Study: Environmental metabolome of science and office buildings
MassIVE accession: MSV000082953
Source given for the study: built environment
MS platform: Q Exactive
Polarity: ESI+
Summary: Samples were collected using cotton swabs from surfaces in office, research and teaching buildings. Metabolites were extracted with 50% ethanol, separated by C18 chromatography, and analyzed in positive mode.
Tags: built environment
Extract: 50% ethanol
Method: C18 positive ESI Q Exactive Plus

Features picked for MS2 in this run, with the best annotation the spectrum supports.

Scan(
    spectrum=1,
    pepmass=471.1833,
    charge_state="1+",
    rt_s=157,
    peak_list=[(83.0104,1),(95.0103,1,"C3H4NaO2+"),(96.0183,1),(112.0131,1),(113.0209,3,"C3H6NaO3+"),(140.0680,1),(157.0470,1),(185.0420,3,"C6H10NaO5+"),(189.0520,1,"C9H10NaO3+"),(201.0370,2,"C6H10NaO6+"),(203.0527,2,"C6H12NaO6+"),(219.0625,1,"C10H12NaO4+"),(234.0860,15,"C11H15NaO4+•"),(235.0924,3),(259.0785,5,"C9H16NaO7+"),(277.1045,2,"C13H18NaO5+"),(309.1310,1,"C14H22NaO6+"),(323.1163,1),(325.0739,1,"C9H18NaO11+"),(396.1371,1),(403.1078,1),(425.1474,1),(431.1005,2),(440.1638,1),(441.1727,4,"C19H30NaO10+"),(442.1721,1),(471.1831,100,"precursor")]
)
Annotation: Ion C20H32NaO11+, likely [M+Na]+ of C20H32O11; structure open.
Chance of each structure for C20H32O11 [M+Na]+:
- COc1cc(CCCO)cc(OC)c1OC(CO)COC1OC(CO)C(O)C(O)C1O (in silico): 19%
- COc1cc(OC(CO)COC2OC(CO)C(O)C(O)C2O)c(OC)cc1CCCO: 13%
- not listed: 68%

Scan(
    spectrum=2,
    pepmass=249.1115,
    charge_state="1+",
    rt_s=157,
    peak_list=[(95.0853,3,"C7H11+"),(99.0442,3,"C5H7O2+"),(109.0648,4,"C7H9O+"),(121.0646,3,"C8H9O+"),(129.0695,3,"C10H9+"),(131.0855,7,"C10H11+"),(143.0853,3,"C11H11+"),(145.0647,2,"C10H9O+"),(145.1010,3,"C11H13+"),(149.0959,4,"C10H13O+"),(157.0645,3,"C11H9O+"),(159.0802,13,"C11H11O+"),(161.0959,6,"C11H13O+"),(171.0804,3,"C12H11O+"),(171.1160,2,"C13H15+"),(173.0962,3,"C12H13O+"),(187.0751,11,"C12H11O2+"),(189.0908,9,"C12H13O2+"),(189.1271,5),(191.1067,4,"C12H15O2+"),(204.0780,7,"C12H12O3+•"),(207.1374,4),(209.0787,2),(221.1153,3),(231.0803,3),(231.1013,6,"C14H15O3+"),(231.1383,5),(249.1117,100,"precursor")]
)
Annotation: Ion formula C14H17O4+; adduct and structure open.

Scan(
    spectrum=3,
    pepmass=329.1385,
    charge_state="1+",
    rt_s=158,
    peak_list=[(73.0285,3),(89.0597,6),(95.0491,3),(99.0439,3),(116.1069,7),(123.0429,2),(123.1166,2),(133.0858,3),(167.0698,4),(199.0753,2),(211.0753,100,"C14H11O2+"),(212.0787,8),(223.0749,2),(225.0920,11),(243.0901,3),(249.0909,2),(251.1061,7,"C17H15O2+"),(253.0857,23,"C16H13O3+"),(254.0891,2),(257.0952,3),(264.8728,2),(269.1162,6,"C17H17O3+"),(275.1062,10,"C19H15O2+"),(283.1216,2),(283.1756,4),(293.1171,7,"C19H17O3+"),(311.1273,17,"C19H19O4+"),(315.0858,3)]
)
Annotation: Ion formula C19H21O5+; adduct and structure open.
